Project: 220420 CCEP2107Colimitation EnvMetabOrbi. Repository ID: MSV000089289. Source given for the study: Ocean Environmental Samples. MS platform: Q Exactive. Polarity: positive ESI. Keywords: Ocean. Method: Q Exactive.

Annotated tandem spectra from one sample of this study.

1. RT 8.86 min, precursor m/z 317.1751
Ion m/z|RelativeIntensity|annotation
189.1275|1.000|C13H17O+
317.1745|0.841|C19H25O4+ (precursor)
299.1643|0.438|C19H23O3+ loss of H2O
147.1171|0.308|C11H15+
271.1693|0.257|C18H23O2+ loss of CH2O2
257.1539|0.224|C17H21O2+ loss of C2H4O2
157.1014|0.186|C12H13+
107.0856|0.177|C8H11+
171.1168|0.175|C13H15+
119.0855|0.173|C9H11+
109.1014|0.169|C8H13+
299.2004|0.162|
93.0699|0.159|C7H9+
133.1012|0.152|
239.1428|0.151|C17H19O+ loss of C2H6O3
161.0961|0.150|C11H13O+
105.0700|0.150|C8H9+
145.1012|0.145|
211.1480|0.145|C16H19+
121.1013|0.145|
253.1584|0.139|C18H21O+ loss of CH2O2 + H2O
243.1378|0.138|C16H19O2+ loss of C3H6O2
159.1171|0.137|C12H15+
95.0856|0.137|C7H11+
135.0803|0.132|C9H11O+
197.0966|0.131|C14H13O+
81.0700|0.131|C6H9+
131.0858|0.126|C10H11+
Assignment: The ion is C19H25O4+.

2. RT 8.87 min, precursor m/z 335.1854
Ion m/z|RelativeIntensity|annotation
335.1846|1.000|C19H27O5+ (precursor)
189.1274|0.985|C13H17O+
275.0582|0.844|
317.1746|0.827|C19H25O4+ loss of H2O
275.1641|0.731|C17H23O3+ loss of C2H4O2
107.0857|0.695|C8H11+
317.2114|0.678|
133.1013|0.575|
318.1776|0.550|
93.0700|0.541|C7H9+
109.1012|0.541|C8H13+
121.1012|0.521|
257.1537|0.519|C17H21O2+ loss of C2H6O3
303.1584|0.505|C18H23O4+ loss of CH4O
119.0857|0.499|C9H11+
135.0805|0.493|C9H11O+
159.1171|0.485|C12H15+
300.1677|0.474|
95.0856|0.459|C7H11+
109.0650|0.434|C7H9O+
147.1169|0.434|C11H15+
271.1691|0.421|C18H23O2+ loss of CH2O2 + H2O
299.1638|0.415|C19H23O3+ loss of 2 H2O
171.1170|0.415|C13H15+
81.0701|0.414|C6H9+
145.1013|0.399|
95.0493|0.396|C6H7O+
157.1011|0.394|C12H13+
Assignment: The ion is C19H27O5+.

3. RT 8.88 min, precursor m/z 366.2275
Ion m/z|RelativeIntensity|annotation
331.1906|1.000|C20H27O4+ loss of H2O + NH3
349.2010|0.878|C20H29O5+ loss of NH3
285.1845|0.510|C19H25O2+ loss of CH7NO3
313.1801|0.490|C20H25O3+ loss of 2 H2O + NH3
303.1956|0.450|C19H27O3+ loss of CH5NO2
271.1690|0.388|C18H23O2+ loss of C2H9NO3
331.1535|0.359|
349.1633|0.358|
317.1750|0.324|C19H25O4+ loss of CH7NO
289.1800|0.305|C18H25O3+ loss of C2H7NO2
317.1381|0.290|
299.1642|0.274|C19H23O3+ loss of CH9NO2
303.1592|0.249|C18H23O4+ loss of C2H9NO
95.0857|0.243|C7H11+
171.1170|0.235|C13H15+
107.0857|0.228|C8H11+
159.1169|0.228|C12H15+
133.1011|0.226|
145.1013|0.217|
271.1332|0.216|C17H19O3+ loss of C3H13NO2
229.1238|0.213|
121.1013|0.210|
289.1433|0.201|C17H21O4+ loss of C3H11NO
257.1534|0.196|C17H21O2+
253.1582|0.195|C18H21O+
243.1384|0.194|
93.0700|0.194|C7H9+
161.0967|0.187|C11H13O+
Assignment: Likely formula C20H28O5 ([M+NH4]+, ion C20H32NO5+).

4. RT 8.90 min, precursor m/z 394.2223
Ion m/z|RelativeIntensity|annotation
359.1852|1.000|C21H27O5+ loss of H2O + NH3
377.1957|0.654|C21H29O6+ loss of NH3
331.1907|0.538|C20H27O4+ loss of CH5NO2
345.1696|0.530|C20H25O5+ loss of CH7NO
299.1642|0.484|C19H23O3+ loss of C2H9NO3
359.2231|0.397|
313.1801|0.358|C20H25O3+ loss of CH7NO3
341.1746|0.357|C21H25O4+ loss of 2 H2O + NH3
327.1588|0.348|C20H23O4+ loss of CH9NO2
281.1541|0.314|C19H21O2+
317.1750|0.313|C19H25O4+ loss of C2H7NO2
95.0856|0.298|C7H11+
271.1694|0.282|C18H23O2+
157.1011|0.255|C12H13+
93.0700|0.243|C7H9+
121.1015|0.234|
81.0701|0.231|C6H9+
95.0493|0.231|C6H7O+
133.1011|0.229|
377.2350|0.226|
107.0859|0.224|C8H11+
109.1014|0.222|C8H13+
119.0856|0.218|C9H11+
145.1017|0.216|
377.1574|0.215|
341.2119|0.215|
175.1122|0.213|C12H15O+
135.0805|0.203|C9H11O+
Assignment: Likely formula C21H28O6 ([M+NH4]+, ion C21H32NO6+).

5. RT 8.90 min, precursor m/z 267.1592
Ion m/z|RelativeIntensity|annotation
203.1433|1.000|C14H19O+ loss of CH2O2 + H2O
249.1488|0.653|C15H21O3+ loss of H2O
165.0913|0.503|C10H13O2+
221.1537|0.356|C14H21O2+ loss of CH2O2
107.0857|0.348|C8H11+
175.1483|0.304|C13H19+ loss of C2H4O4
267.1587|0.289|C15H23O4+ (precursor)
121.1013|0.235|
231.1382|0.210|C15H19O2+ loss of 2 H2O
235.1332|0.190|C14H19O3+ loss of CH4O
207.1378|0.154|C13H19O2+ loss of C2H4O2
147.0807|0.143|C10H11O+
119.0857|0.142|C9H11+
193.0860|0.131|C11H13O3+ loss of C4H10O
189.1278|0.128|C13H17O+ loss of C2H6O3
133.1014|0.127|
177.1638|0.125|C13H21+ loss of C2H2O4
161.0962|0.120|C11H13O+
109.1013|0.112|C8H13+
185.1325|0.109|C14H17+ loss of CH6O4
135.1168|0.104|C10H15+
206.1258|0.103|
95.0855|0.102|C7H11+
135.0804|0.102|C9H11O+
93.0700|0.096|C7H9+
161.1327|0.096|C12H17+
217.1227|0.093|C14H17O2+ loss of CH6O2
147.1169|0.092|C11H15+
Assignment: The ion is C15H23O4+. Class: Prenol lipids.

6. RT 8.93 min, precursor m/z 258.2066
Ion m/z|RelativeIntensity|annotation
226.1801|1.000|C13H24NO2+ loss of CH4O
180.1746|0.279|C12H22N+ loss of C2H6O3
163.1481|0.248|C12H19+ loss of C2H9NO3
208.1696|0.169|C13H22NO+ loss of CH6O2
181.1586|0.114|C12H21O+ loss of C2H7NO2
81.0700|0.112|C6H9+
173.1325|0.098|C13H17+ loss of CH11NO3
107.0855|0.096|C8H11+
95.0855|0.096|C7H11+
83.0856|0.079|C6H11+
121.1011|0.074|
97.1012|0.064|C7H13+
198.1852|0.048|C12H24NO+ loss of C2H4O2
93.0699|0.044|C7H9+
97.0648|0.033|
111.0804|0.032|
131.0855|0.028|
258.2065|0.026|C14H28NO3+ (precursor)
109.1012|0.025|
191.1430|0.024|
124.1121|0.024|
135.1168|0.023|
79.0544|0.021|
209.1535|0.020|
125.0961|0.019|
138.1277|0.018|
227.1640|0.017|
123.1167|0.017|
Assignment: The ion is C14H28NO3+. Class: Fatty Acyls.

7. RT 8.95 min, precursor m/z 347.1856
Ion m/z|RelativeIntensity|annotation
347.1853|1.000|C20H27O5+ (precursor)
255.1748|0.442|C18H23O+ loss of C2H4O4
301.1805|0.417|C19H25O3+ loss of CH2O2
283.1694|0.319|C19H23O2+ loss of CH2O2 + H2O
159.1170|0.307|C12H15+
183.1170|0.258|C14H15+
329.1748|0.256|C20H25O4+ loss of H2O
107.0856|0.250|C8H11+
171.1170|0.218|C13H15+
213.1278|0.195|C15H17O+
199.1119|0.186|C14H15O+
231.1018|0.166|C14H15O3+
185.0964|0.164|C13H13O+
329.2120|0.162|
133.1013|0.156|
197.1324|0.156|C15H17+
81.0702|0.154|C6H9+
239.1794|0.151|C18H23+
269.1533|0.150|C18H21O2+ loss of C2H6O3
157.1015|0.150|C12H13+
121.1012|0.148|
95.0857|0.148|C7H11+
135.0805|0.146|C9H11O+
93.0700|0.144|C7H9+
109.1013|0.143|C8H13+
185.1331|0.139|C14H17+
315.1590|0.138|C19H23O4+ loss of CH4O
187.1123|0.132|C13H15O+
Assignment: The ion is C20H27O5+.

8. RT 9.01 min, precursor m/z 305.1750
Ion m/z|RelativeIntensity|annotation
305.1746|1.000|C18H25O4+ (precursor)
287.1644|0.685|C18H23O3+ loss of H2O
121.1013|0.653|
203.1433|0.533|C14H19O+
221.1536|0.494|C14H21O2+ loss of C4H4O2
259.1694|0.398|C17H23O2+ loss of CH2O2
245.1539|0.352|C16H21O2+ loss of C2H4O2
159.1170|0.319|C12H15+
231.1381|0.307|C15H19O2+ loss of C3H6O2
249.1483|0.305|C15H21O3+ loss of C3H4O
109.1013|0.300|C8H13+
95.0856|0.296|C7H11+
133.1013|0.296|
157.1013|0.281|C12H13+
119.0856|0.280|C9H11+
288.1674|0.277|
107.0856|0.274|C8H11+
269.1540|0.257|C18H21O2+ loss of 2 H2O
145.1015|0.251|
241.1586|0.249|C17H21O+ loss of CH2O2 + H2O
227.1432|0.240|C16H19O+ loss of C2H6O3
109.0649|0.231|C7H9O+
171.1170|0.219|C13H15+
161.0964|0.207|C11H13O+
105.0699|0.203|C8H9+
175.1119|0.199|C12H15O+
287.2004|0.197|
185.1330|0.196|C14H17+
Assignment: The ion is C18H25O4+.

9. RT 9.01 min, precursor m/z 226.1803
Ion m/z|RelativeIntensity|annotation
226.1803|1.000|C13H24NO2+ (precursor)
180.1750|0.594|C12H22N+ loss of CH2O2
163.1485|0.324|C12H19+ loss of CH5NO2
81.0702|0.299|C6H9+
95.0855|0.298|C7H11+
91.0545|0.259|C7H7+
107.0857|0.232|C8H11+
83.0859|0.230|C6H11+
133.1014|0.203|
121.1011|0.201|
173.1325|0.163|C13H17+ loss of 2 H2O + NH3
194.1264|0.160|
97.1013|0.157|C7H13+
208.1699|0.155|C13H22NO+ loss of H2O
166.1307|0.145|
93.0699|0.137|C7H9+
161.9695|0.135|
75.0267|0.135|
139.0755|0.115|C8H11O2+ loss of C5H13N
131.0856|0.113|C10H11+ loss of C3H13NO2
124.0758|0.105|C7H10NO+
111.0805|0.089|C7H11O+
79.0544|0.087|C6H7+
181.1593|0.081|C12H21O+ loss of CH3NO
117.9796|0.074|
143.9591|0.073|
109.1013|0.071|C8H13+
198.1847|0.067|C12H24NO+ loss of CO
Assignment: The ion is C13H24NO2+.

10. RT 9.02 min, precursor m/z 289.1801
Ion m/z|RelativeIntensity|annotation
289.1799|1.000|C18H25O3+ (precursor)
271.1693|0.886|C18H23O2+ loss of H2O
243.1746|0.331|C17H23O+ loss of CH2O2
211.1481|0.323|C16H19+ loss of C2H6O3
229.1584|0.300|C16H21O+ loss of C2H4O2
109.0649|0.251|C7H9O+
121.1012|0.240|
95.0856|0.222|C7H11+
187.1120|0.218|C13H15O+
133.1012|0.213|
271.1324|0.213|
215.1069|0.210|C14H15O2+ loss of C4H10O
171.1170|0.207|C13H15+
93.0700|0.206|C7H9+
107.0856|0.203|C8H11+
179.1069|0.203|C11H15O2+
185.1328|0.198|C14H17+
243.1378|0.190|C16H19O2+ loss of C2H6O
145.1012|0.190|
229.1216|0.188|C15H17O2+ loss of C3H8O
159.1170|0.186|C12H15+
173.0962|0.182|C12H13O+
177.0912|0.178|C11H13O2+
161.0963|0.177|C11H13O+
183.1171|0.176|C14H15+
157.1013|0.167|C12H13+
211.1125|0.164|C15H15O+ loss of C3H10O2
213.1277|0.158|C15H17O+ loss of C3H8O2
Assignment: The ion is C18H25O3+.

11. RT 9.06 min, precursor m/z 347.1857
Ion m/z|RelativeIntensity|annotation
347.1843|1.000|C20H27O5+ (precursor)
109.1013|0.787|C8H13+
315.1590|0.642|C19H23O4+ loss of CH4O
329.1744|0.517|C20H25O4+ loss of H2O
269.1536|0.381|C18H21O2+ loss of C2H6O3
107.0856|0.318|C8H11+
159.1170|0.273|C12H15+
287.1645|0.271|C18H23O3+ loss of C2H4O2
145.1013|0.270|
119.0856|0.250|C9H11+
157.1015|0.240|C12H13+
95.0857|0.232|C7H11+
329.2126|0.231|
283.1691|0.227|C19H23O2+ loss of CH2O2 + H2O
330.1773|0.227|
311.1637|0.225|C20H23O3+ loss of 2 H2O
133.1012|0.224|
171.1172|0.224|C13H15+
301.1798|0.224|C19H25O3+ loss of CH2O2
81.0703|0.218|C6H9+
121.1012|0.216|
95.0491|0.215|C6H7O+
135.0805|0.209|C9H11O+
93.0700|0.202|C7H9+
241.1592|0.195|C17H21O+
175.1121|0.188|C12H15O+
213.1275|0.182|C15H17O+
187.1117|0.182|C13H15O+
Assignment: The ion is C20H27O5+.

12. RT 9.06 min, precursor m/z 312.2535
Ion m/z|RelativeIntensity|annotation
277.2164|1.000|C18H29O2+ loss of H2O + NH3
295.2268|0.402|C18H31O3+ loss of NH3
294.2430|0.278|C18H32NO2+ loss of H2O
95.0492|0.253|C6H7O+
95.0856|0.090|C7H11+
235.2058|0.078|C16H27O+ loss of C2H7NO2
121.1012|0.074|
81.0701|0.074|C6H9+
107.0856|0.061|C8H11+
135.1168|0.057|C10H15+
93.0700|0.056|C7H9+
109.1012|0.047|C8H13+
119.0856|0.037|
133.1012|0.036|
131.0856|0.034|
259.2059|0.033|
105.0699|0.031|
145.1013|0.030|
97.0648|0.029|
99.0441|0.029|
147.1169|0.028|
79.0544|0.026|
219.1747|0.026|
249.2216|0.025|
159.1168|0.023|
109.0648|0.021|
245.0132|0.020|
91.0543|0.020|
Assignment: The ion is C18H34NO3+.

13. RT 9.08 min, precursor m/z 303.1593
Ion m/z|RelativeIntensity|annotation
221.1538|1.000|C14H21O2+ loss of C4H2O2
121.1012|0.729|
203.1432|0.515|C14H19O+
303.1591|0.490|C18H23O4+ (precursor)
249.1485|0.331|C15H21O3+ loss of C3H2O
257.1301|0.326|
175.1483|0.303|C13H19+
165.0911|0.300|C10H13O2+
285.1850|0.276|
231.1380|0.274|C15H19O2+ loss of C3H4O2
285.1490|0.246|C18H21O3+ loss of H2O
107.0856|0.231|C8H11+
243.1380|0.229|C16H19O2+ loss of C2H4O2
119.0856|0.205|C9H11+
133.1012|0.205|
95.0857|0.202|C7H11+
109.1013|0.198|C8H13+
135.0806|0.186|C9H11O+
93.0700|0.184|C7H9+
257.1545|0.180|C17H21O2+ loss of CH2O2
145.1014|0.176|
139.0754|0.163|C8H11O2+
137.0599|0.158|C8H9O2+
149.0962|0.154|C10H13O+
151.0754|0.151|C9H11O2+
113.0599|0.149|C6H9O2+
157.1012|0.143|C12H13+
81.0701|0.142|C6H9+
Assignment: The ion is C18H23O4+.

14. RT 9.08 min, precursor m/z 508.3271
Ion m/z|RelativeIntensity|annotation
104.1071|1.000|C5H14NO+
508.3274|0.682|C28H46NO7+ (precursor)
132.1020|0.243|C6H14NO2+
178.1076|0.051|C7H16NO4+
86.0966|0.046|C5H12N+
93.0701|0.013|
119.0859|0.012|
81.0702|0.011|
105.0700|0.011|
107.0855|0.010|
95.0856|0.010|
Assignment: The ion is C28H46NO7+.

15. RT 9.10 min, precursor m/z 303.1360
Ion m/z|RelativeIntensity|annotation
149.0599|1.000|C9H9O2+
285.1854|0.874|
285.1490|0.834|
203.1434|0.781|C14H19O+ loss of CH5ClO3
221.1538|0.708|C14H21O2+ loss of CH3ClO2
121.1014|0.574|
243.1381|0.565|
257.1541|0.546|
165.0912|0.492|C10H13O2+
107.0856|0.487|C8H11+
119.0856|0.486|C9H11+
133.1012|0.455|
137.0600|0.446|C8H9O2+
95.0856|0.444|C7H11+
145.1014|0.399|
81.0701|0.390|C6H9+
135.0807|0.368|C9H11O+
109.1014|0.356|C8H13+
159.1170|0.346|C12H15+
93.0700|0.344|C7H9+
239.1431|0.339|
175.1481|0.338|C13H19+
157.1015|0.338|C12H13+
109.0649|0.337|C7H9O+
229.1227|0.330|
185.1327|0.320|C14H17+
225.1280|0.316|
249.1479|0.316|C15H21O3+ loss of H3ClO
Assignment: The ion is C15H24ClO4+. This ion alone may not settle the call.

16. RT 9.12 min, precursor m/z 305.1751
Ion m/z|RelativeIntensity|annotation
305.1747|1.000|C18H25O4+ (precursor)
287.1644|0.562|C18H23O3+ loss of H2O
109.0649|0.442|C7H9O+
205.1223|0.403|C13H17O2+
259.1697|0.359|C17H23O2+ loss of CH2O2
245.1538|0.352|C16H21O2+ loss of C2H4O2
151.0756|0.336|C9H11O2+
107.0856|0.314|C8H11+
121.1013|0.312|
203.1434|0.303|C14H19O+
105.0700|0.298|C8H9+
119.0858|0.283|C9H11+
145.1012|0.279|
159.1172|0.248|C12H15+
133.1015|0.239|
171.1173|0.238|C13H15+
157.1013|0.235|C12H13+
109.1014|0.234|C8H13+
81.0701|0.229|C6H9+
95.0857|0.223|C7H11+
245.1174|0.216|C15H17O3+ loss of C3H8O
93.0702|0.214|C7H9+
227.1435|0.211|C16H19O+ loss of C2H6O3
185.1329|0.209|C14H17+
213.1636|0.207|C16H21+ loss of C2H4O4
131.0857|0.205|C10H11+
287.2004|0.203|
161.0963|0.201|C11H13O+
Assignment: The ion is C18H25O4+.

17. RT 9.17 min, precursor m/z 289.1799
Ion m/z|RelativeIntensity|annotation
289.1799|1.000|C18H25O3+ (precursor)
271.1694|0.596|C18H23O2+ loss of H2O
151.0756|0.323|C9H11O2+
243.1748|0.283|C17H23O+ loss of CH2O2
109.0649|0.257|C7H9O+
229.1590|0.228|C16H21O+ loss of C2H4O2
229.1226|0.198|C15H17O2+ loss of C3H8O
145.1013|0.189|
171.1169|0.187|C13H15+
187.1117|0.180|C13H15O+
107.0857|0.177|C8H11+
159.1171|0.177|C12H15+
121.1013|0.172|
189.1274|0.170|C13H17O+
119.0857|0.159|C9H11+
95.0857|0.156|C7H11+
215.1072|0.156|C14H15O2+ loss of C4H10O
185.1327|0.147|C14H17+
231.1381|0.145|C15H19O2+ loss of C3H6O
271.1330|0.140|
133.1014|0.140|
157.1015|0.137|C12H13+
109.1012|0.137|C8H13+
135.0807|0.135|C9H11O+
161.0966|0.132|C11H13O+
213.1276|0.130|C15H17O+ loss of C3H8O2
173.1325|0.129|C13H17+
201.1277|0.123|C14H17O+ loss of C4H8O2
Assignment: The ion is C18H25O3+.

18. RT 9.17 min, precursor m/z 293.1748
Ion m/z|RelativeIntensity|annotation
109.1013|1.000|C8H13+
119.0856|0.505|C9H11+
275.1644|0.501|C17H23O3+ loss of H2O
275.2007|0.467|
95.0857|0.465|C7H11+
293.1748|0.464|C17H25O4+ (precursor)
159.1169|0.399|C12H15+
200.1516|0.362|
85.0650|0.341|C5H9O+
107.0856|0.336|C8H11+
173.1326|0.329|C13H17+
202.1305|0.325|
81.0701|0.301|C6H9+
145.1014|0.301|
133.1012|0.285|
201.1275|0.278|C14H17O+ loss of C3H8O3
247.1693|0.277|C16H23O2+ loss of CH2O2
121.1012|0.271|
258.1935|0.268|
233.1540|0.265|C15H21O2+ loss of C2H4O2
261.1488|0.254|C16H21O3+ loss of CH4O
105.0702|0.243|C8H9+
149.0961|0.241|C10H13O+
143.0855|0.238|C11H11+
215.1437|0.231|C15H19O+ loss of C2H6O3
147.1170|0.229|C11H15+
191.1069|0.226|C12H15O2+
135.0805|0.215|C9H11O+
Assignment: The ion is C17H25O4+.

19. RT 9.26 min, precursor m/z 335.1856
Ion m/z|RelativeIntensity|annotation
275.1644|1.000|C17H23O3+ loss of C2H4O2
335.1852|0.974|C19H27O5+ (precursor)
303.1591|0.953|C18H23O4+ loss of CH4O
107.0856|0.938|C8H11+
139.0756|0.628|C8H11O2+
318.1778|0.550|
125.0962|0.534|C8H13O+
217.1224|0.526|C14H17O2+
175.1121|0.483|C12H15O+
233.1537|0.458|C15H21O2+
257.1537|0.420|C17H21O2+ loss of C2H6O3
215.1434|0.409|C15H19O+
317.1744|0.403|C19H25O4+ loss of H2O
95.0857|0.396|C7H11+
111.0805|0.381|C7H11O+
93.0700|0.380|C7H9+
157.1015|0.379|C12H13+
109.1013|0.369|C8H13+
109.0650|0.356|C7H9O+
317.2117|0.354|
261.1484|0.352|C16H21O3+ loss of C3H6O2
105.0699|0.344|C8H9+
119.0858|0.344|C9H11+
145.1016|0.330|
121.1012|0.311|
285.1487|0.299|C18H21O3+ loss of CH6O2
147.1170|0.298|C11H15+
149.0963|0.292|C10H13O+
Assignment: The ion is C19H27O5+.

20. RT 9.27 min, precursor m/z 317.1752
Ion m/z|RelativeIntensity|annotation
317.1742|1.000|C19H25O4+ (precursor)
299.1640|0.499|C19H23O3+ loss of H2O
299.2007|0.419|
107.0856|0.372|C8H11+
257.1539|0.342|C17H21O2+ loss of C2H4O2
271.1692|0.318|C18H23O2+ loss of CH2O2
119.0855|0.312|C9H11+
145.1012|0.299|
159.1169|0.293|C12H15+
133.1012|0.277|
109.1012|0.272|C8H13+
95.0856|0.267|C7H11+
135.0804|0.261|C9H11O+
157.1015|0.258|C12H13+
93.0700|0.254|C7H9+
81.0700|0.242|C6H9+
201.1274|0.231|C14H17O+
171.1166|0.216|C13H15+
121.1012|0.214|
197.1327|0.213|C15H17+
243.1383|0.212|C16H19O2+ loss of C3H6O2
253.1593|0.209|C18H21O+ loss of CH2O2 + H2O
161.0961|0.204|C11H13O+
173.0961|0.201|C12H13O+
173.1323|0.200|C13H17+
229.1227|0.197|C15H17O2+ loss of C4H8O2
183.1167|0.195|C14H15+
105.0700|0.189|C8H9+
Assignment: The ion is C19H25O4+.

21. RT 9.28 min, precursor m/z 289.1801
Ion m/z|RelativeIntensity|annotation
289.1800|1.000|C18H25O3+ (precursor)
149.0599|0.745|C9H9O2+
271.1694|0.633|C18H23O2+ loss of H2O
229.1586|0.281|C16H21O+ loss of C2H4O2
243.1746|0.198|C17H23O+ loss of CH2O2
171.1171|0.195|C13H15+
189.1275|0.179|C13H17O+
107.0857|0.178|C8H11+
229.1230|0.175|C15H17O2+ loss of C3H8O
133.1013|0.167|
233.1175|0.166|C14H17O3+ loss of C4H8
151.0757|0.165|C9H11O2+
121.1013|0.155|
187.1118|0.150|C13H15O+
173.0964|0.149|C12H13O+
183.1170|0.143|C14H15+
159.1171|0.143|C12H15+
161.0963|0.140|C11H13O+
145.1013|0.140|
215.1068|0.136|C14H15O2+ loss of C4H10O
109.0649|0.135|C7H9O+
211.1484|0.134|C16H19+ loss of C2H6O3
119.0857|0.132|C9H11+
95.0857|0.130|C7H11+
185.1326|0.128|C14H17+
231.1383|0.128|C15H19O2+ loss of C3H6O
225.1640|0.126|C17H21+ loss of CH2O2 + H2O
109.1013|0.120|C8H13+
Assignment: The ion is C18H25O3+.

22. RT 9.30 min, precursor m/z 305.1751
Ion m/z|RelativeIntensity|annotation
305.1747|1.000|C18H25O4+ (precursor)
203.1433|0.560|C14H19O+
287.1643|0.528|C18H23O3+ loss of H2O
121.1012|0.403|
221.1539|0.377|C14H21O2+ loss of C4H4O2
107.0856|0.371|C8H11+
249.1487|0.355|C15H21O3+ loss of C3H4O
245.1537|0.351|C16H21O2+ loss of C2H4O2
165.0911|0.324|C10H13O2+
267.1592|0.321|C15H23O4+ loss of C3H2
259.1693|0.295|C17H23O2+ loss of CH2O2
175.1484|0.275|C13H19+
119.0856|0.271|C9H11+
95.0856|0.270|C7H11+
109.1013|0.268|C8H13+
227.1433|0.250|C16H19O+ loss of C2H6O3
159.1170|0.246|C12H15+
81.0701|0.238|C6H9+
107.0705|0.235|C4H11O3+
133.1012|0.231|
287.2003|0.230|
145.1014|0.229|
93.0701|0.224|C7H9+
157.1015|0.202|C12H13+
185.1324|0.196|C14H17+
83.0858|0.194|C6H11+
151.0756|0.192|C9H11O2+
109.0648|0.186|C7H9O+
Assignment: The ion is C18H25O4+.
